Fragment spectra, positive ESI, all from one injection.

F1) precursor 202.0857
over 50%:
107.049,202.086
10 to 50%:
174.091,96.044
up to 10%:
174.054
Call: Best ion formula, uncertain: C12H12NO2+. May be an in-source fragment. Estimated probability 0.83. RT = 9.3 min.
Fragment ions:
202.086 C12H12NO2+ (precursor)
174.091 C11H12NO+ loss of CO
174.054 C10H8NO2+ loss of C2H4
107.049 C7H7O+ loss of C5H5NO
96.044 C5H6NO+

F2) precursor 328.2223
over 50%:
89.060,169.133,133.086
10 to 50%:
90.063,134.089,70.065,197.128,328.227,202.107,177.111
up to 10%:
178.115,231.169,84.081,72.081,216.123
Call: C16H30N3O4+; most likely C16H29N3O4 as [M+H]+. No structure assigned. Estimated probability 0.90. RT = 9.3 min.
Fragment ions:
231.169 C11H23N2O3+ loss of C5H7NO
216.123 C10H18NO4+
202.107 C9H16NO4+
197.128 C10H17N2O2+
169.133 C9H17N2O+
84.081 C5H10N+
72.081 C4H10N+
70.065 C4H8N+

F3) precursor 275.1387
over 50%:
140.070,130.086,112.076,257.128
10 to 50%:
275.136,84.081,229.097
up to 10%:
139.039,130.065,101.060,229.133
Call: C15H19N2O3+; most likely C15H18N2O3 as [M+H]+. No structure assigned. Estimated probability 0.95. RT = 9.3 min.
Possible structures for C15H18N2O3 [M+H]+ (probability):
10% O=C(O)CCCCNCC(=O)c1c[nH]c2ccccc12 (in silico)
90% none of these
Fragment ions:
275.136 C15H19N2O3+ (precursor)
257.128 C15H17N2O2+ loss of H2O
229.133 C14H17N2O+ loss of CH2O2
229.097 C13H13N2O2+ loss of C2H6O
140.070 C7H10NO2+
139.039 C7H7O3+
130.086 C6H12NO2+
130.065 C9H8N+
112.076 C6H10NO+
101.060 C5H9O2+
84.081 C5H10N+

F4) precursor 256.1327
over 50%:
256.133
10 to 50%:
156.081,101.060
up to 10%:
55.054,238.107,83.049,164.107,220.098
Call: C16H18NO2+; most likely C16H18NO2 as [M]+. No structure assigned. Class: Pyridines and derivatives. Estimated probability 0.92. RT = 9.4 min.
Possible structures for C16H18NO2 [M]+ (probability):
17% O=C(O)CCCC[n+]1ccc(-c2ccccc2)cc1 (in silico)
83% none of these
Fragment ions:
256.133 C16H18NO2+ (precursor)
164.107 C10H14NO+ loss of C6H4O
156.081 C11H10N+
101.060 C5H9O2+
83.049 C5H7O+
55.054 C4H7+

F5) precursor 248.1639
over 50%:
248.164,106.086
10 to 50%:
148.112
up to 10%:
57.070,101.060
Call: Best ion formula, uncertain: C15H22NO2+. Estimated probability 0.80. RT = 9.4 min.
Fragment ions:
248.164 C15H22NO2+ (precursor)
148.112 C10H14N+
106.086 C4H12NO2+
101.060 C5H9O2+
57.070 C4H9+

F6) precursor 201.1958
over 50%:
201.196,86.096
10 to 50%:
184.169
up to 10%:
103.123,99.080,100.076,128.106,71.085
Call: Level 2: C11H24N2O | [M+H]+ | C(CC)CCC(=O)NCCCCCN. RT = 9.4 min.
Fragment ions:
201.196 C11H25N2O+ (precursor)
184.169 C11H22NO+ loss of NH3
128.106 C7H14NO+ (*CNC(=O)CCCCC)
103.123 C5H15N2+ (*NCCCCCN)
99.080 C6H11O+ (*C(=O)CCCCC)
86.096 C5H12N+ (*CCCCCN)
71.085 C5H11+ (*CCCCC)

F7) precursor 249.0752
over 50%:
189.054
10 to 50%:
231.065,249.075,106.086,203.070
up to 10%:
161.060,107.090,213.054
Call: C13H13O5+; most likely C13H12O5 as [M+H]+. No structure assigned. Estimated probability 0.90. RT = 9.4 min.
Possible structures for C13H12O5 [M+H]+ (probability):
17% Cc1c(CCC(=O)O)c(=O)oc2cc(O)ccc12
9% 3-(7-methoxy-4-oxochromen-3-yl)propanoic acid, COc1ccc2c(=O)c(CCC(=O)O)coc2c1
5% 4-(7-hydroxy-4-oxochromen-3-yl)butanoic acid, O=C(O)CCCc1coc2cc(O)ccc2c1=O
69% none of these
Fragment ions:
249.075 C13H13O5+ (precursor)
231.065 C13H11O4+ loss of H2O
213.054 C13H9O3+ loss of 2 H2O
203.070 C12H11O3+ loss of CH2O2
189.054 C11H9O3+ loss of C2H4O2
161.060 C10H9O2+ loss of C3H4O3

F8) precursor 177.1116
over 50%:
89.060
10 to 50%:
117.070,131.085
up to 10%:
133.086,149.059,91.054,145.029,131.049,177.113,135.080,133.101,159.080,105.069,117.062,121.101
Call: The ion is C8H17O4+. Estimated probability 1.00. RT = 9.5 min.
Fragment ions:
177.113 C8H17O4+ (precursor)
133.086 C6H13O3+ loss of C2H4O
105.069 C8H9+ loss of H8O4
91.054 C7H7+ loss of CH10O4
89.060 C4H9O2+ loss of C4H8O2

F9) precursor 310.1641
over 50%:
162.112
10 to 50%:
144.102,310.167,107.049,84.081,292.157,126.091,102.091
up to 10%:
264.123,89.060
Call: The ion is C16H24NO5+. Estimated probability 0.99. RT = 9.6 min.
Fragment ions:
310.167 C16H24NO5+ (precursor)
264.123 C14H18NO4+ loss of C2H6O
162.112 C7H16NO3+
144.102 C7H14NO2+
126.091 C7H12NO+
107.049 C7H7O+
102.091 C5H12NO+
89.060 C4H9O2+
84.081 C5H10N+

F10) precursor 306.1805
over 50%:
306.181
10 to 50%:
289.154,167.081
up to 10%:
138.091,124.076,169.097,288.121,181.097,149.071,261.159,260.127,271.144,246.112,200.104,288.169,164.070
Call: The ion is C16H24N3O3+. Estimated probability 0.98. RT = 9.6 min.
Fragment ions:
306.181 C16H24N3O3+ (precursor)
289.154 C16H21N2O3+ loss of NH3
288.169 C16H22N3O2+ loss of H2O
271.144 C16H19N2O2+ loss of H2O + NH3
261.159 C15H21N2O2+ loss of CH3NO
260.127 C15H18NO3+ loss of CH6N2
246.112 C14H16NO3+ loss of C2H8N2
200.104 C8H14N3O3+
181.097 C9H13N2O2+
169.097 C8H13N2O2+
167.081 C8H11N2O2+
164.070 C9H10NO2+
149.071 C8H9N2O+
138.091 C8H12NO+
124.076 C7H10NO+

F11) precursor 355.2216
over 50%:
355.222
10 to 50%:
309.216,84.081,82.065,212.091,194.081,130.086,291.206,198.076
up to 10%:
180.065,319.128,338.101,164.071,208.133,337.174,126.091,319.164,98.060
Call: C18H31N2O5+; most likely C18H30N2O5 as [M+H]+. No structure assigned. Estimated probability 0.70. RT = 9.6 min.
Fragment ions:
355.222 C18H31N2O5+ (precursor)
309.216 C17H29N2O3+ loss of CH2O2
291.206 C17H27N2O2+ loss of CH2O2 + H2O
212.091 C10H14NO4+
208.133 C12H18NO2+
198.076 C9H12NO4+
194.081 C10H12NO3+
180.065 C9H10NO3+
164.071 C9H10NO2+
130.086 C6H12NO2+
126.091 C7H12NO+
98.060 C5H8NO+
84.081 C5H10N+
82.065 C5H8N+

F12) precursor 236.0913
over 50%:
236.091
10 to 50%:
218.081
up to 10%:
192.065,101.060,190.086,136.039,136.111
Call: The ion is C12H14NO4+. Estimated probability 1.00. RT = 9.7 min.
Fragment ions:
236.091 C12H14NO4+ (precursor)
218.081 C12H12NO3+ loss of H2O
192.065 C10H10NO3+ loss of C2H4O
190.086 C11H12NO2+ loss of CH2O2
136.111 C9H14N+ loss of C3O4
136.039 C7H6NO2+
101.060 C5H9O2+

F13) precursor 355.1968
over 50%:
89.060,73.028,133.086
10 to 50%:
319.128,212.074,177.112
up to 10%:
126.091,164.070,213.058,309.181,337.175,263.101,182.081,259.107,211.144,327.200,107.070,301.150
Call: C15H31O9+; most likely C15H30O9 as [M+H]+. No structure assigned. Class: Carboxylic acids and derivatives. Estimated probability 0.93. RT = 9.7 min.
Possible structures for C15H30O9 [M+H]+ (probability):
22% O=COCCOCCOCCOCCOCCOCCOCCO (in silico)
78% none of these
Fragment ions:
327.200 C14H31O8+ loss of CO
177.112 C8H17O4+
133.086 C6H13O3+
107.070 C4H11O3+
89.060 C4H9O2+
73.028 C3H5O2+

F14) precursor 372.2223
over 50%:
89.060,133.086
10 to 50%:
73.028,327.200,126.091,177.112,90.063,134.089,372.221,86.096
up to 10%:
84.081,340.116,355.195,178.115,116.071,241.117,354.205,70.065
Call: The ion is C15H34NO9+. Estimated probability 0.99. RT = 9.7 min.
Fragment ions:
372.221 C15H34NO9+ (precursor)
355.195 C15H31O9+ loss of NH3
177.112 C8H17O4+
133.086 C6H13O3+
89.060 C4H9O2+
73.028 C3H5O2+

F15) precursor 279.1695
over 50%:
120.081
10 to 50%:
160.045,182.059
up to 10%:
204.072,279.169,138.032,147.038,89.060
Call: C15H23N2O3+; most likely C15H22N2O3 as [M+H]+. No structure assigned. Class: Carboxylic acids and derivatives. Estimated probability 0.94. RT = 9.7 min.
Possible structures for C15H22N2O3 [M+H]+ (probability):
18% H-Phe-Leu-OH, CC(C)CC(NC(=O)C(N)Cc1ccccc1)C(=O)O
8% Phenylalanylisoleucine, CCC(C)C(NC(=O)C(N)Cc1ccccc1)C(=O)O
74% none of these
Fragment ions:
279.169 C15H23N2O3+ (precursor)
120.081 C8H10N+

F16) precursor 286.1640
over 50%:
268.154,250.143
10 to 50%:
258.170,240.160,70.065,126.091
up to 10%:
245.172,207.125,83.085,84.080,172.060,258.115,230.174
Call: The ion is C14H24NO5+. Estimated probability 0.94. RT = 9.8 min.
Fragment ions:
268.154 C14H22NO4+ loss of H2O
258.170 C13H24NO4+ loss of CO
250.143 C14H20NO3+ loss of 2 H2O
240.160 C13H22NO3+ loss of CH2O2
230.174 C12H24NO3+ loss of C2O2
172.060 C7H10NO4+
126.091 C7H12NO+
84.080 C5H10N+
83.085 C6H11+
70.065 C4H8N+

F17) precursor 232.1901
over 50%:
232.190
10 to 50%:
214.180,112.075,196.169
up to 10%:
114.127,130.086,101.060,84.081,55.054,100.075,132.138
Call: C12H26NO3+; most likely C12H25NO3 as [M+H]+. No structure assigned. Estimated probability 0.99. RT = 9.8 min.
Fragment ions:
232.190 C12H26NO3+ (precursor)
214.180 C12H24NO2+ loss of H2O
196.169 C12H22NO+ loss of 2 H2O
132.138 C7H18NO+
130.086 C6H12NO2+
114.127 C7H16N+
112.075 C6H10NO+
101.060 C5H9O2+
100.075 C5H10NO+
84.081 C5H10N+
55.054 C4H7+

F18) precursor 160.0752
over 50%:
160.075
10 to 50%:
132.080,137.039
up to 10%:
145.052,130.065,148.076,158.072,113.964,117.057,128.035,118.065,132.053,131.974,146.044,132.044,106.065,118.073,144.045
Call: C10H10NO+; most likely C10H9NO as [M+H]+. No structure assigned. Estimated probability 0.91. RT = 9.8 min.
Possible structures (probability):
38% 1-methyl-2-quinolinone, Cn1c(=O)ccc2ccccc21 as [M+H]+
6% Echinopsine, C[n+]1ccc(O)c2ccccc21 as [M]+
4% 1-methylquinolin-1-ium-5-ol, C[n+]1cccc2c(O)cccc21 as [M]+
52% none of these
Fragment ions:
160.075 C10H10NO+ (precursor)
145.052 C9H7NO+•
144.045 C9H6NO+ loss of CH4
132.080 C9H10N+ loss of CO
132.044 C8H6NO+ loss of C2H4
130.065 C9H8N+ loss of CH2O
118.065 C8H8N+ loss of C2H2O
117.057 C8H7N+•
106.065 C7H8N+ loss of C3H2O

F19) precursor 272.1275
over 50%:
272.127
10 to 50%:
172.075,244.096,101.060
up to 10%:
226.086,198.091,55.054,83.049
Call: The ion is C16H18NO3+. Estimated probability 0.99. RT = 9.8 min.
Fragment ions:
272.127 C16H18NO3+ (precursor)
244.096 C14H14NO3+ loss of C2H4
226.086 C14H12NO2+ loss of C2H6O
198.091 C13H12NO+ loss of C3H6O2
172.075 C11H10NO+
101.060 C5H9O2+
83.049 C5H7O+
55.054 C4H7+

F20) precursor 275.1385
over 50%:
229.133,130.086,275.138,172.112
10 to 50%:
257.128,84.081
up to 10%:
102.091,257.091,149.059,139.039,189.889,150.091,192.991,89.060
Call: C15H19N2O3+; most likely C15H18N2O3 as [M+H]+. No structure assigned. Estimated probability 0.96. RT = 9.8 min.
Possible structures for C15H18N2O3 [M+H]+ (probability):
12% CC(C)C(NCC(=O)c1c[nH]c2ccccc12)C(=O)O (in silico)
88% none of these
Fragment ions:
275.138 C15H19N2O3+ (precursor)
257.128 C15H17N2O2+ loss of H2O
229.133 C14H17N2O+ loss of CH2O2
172.112 C12H14N+
150.091 C9H12NO+
149.059 C9H9O2+
139.039 C7H7O3+
130.086 C6H12NO2+
102.091 C5H12NO+
84.081 C5H10N+

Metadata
Organism or sample type: Homo sapiens
Preparation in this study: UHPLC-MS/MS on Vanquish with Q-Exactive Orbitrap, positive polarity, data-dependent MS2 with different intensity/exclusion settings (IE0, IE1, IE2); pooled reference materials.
Sample metadata: material: stool; treatment: vegan diet; extract: wet; method: LC-MS/MS positive, data-dependent MS2 setting IE2
Data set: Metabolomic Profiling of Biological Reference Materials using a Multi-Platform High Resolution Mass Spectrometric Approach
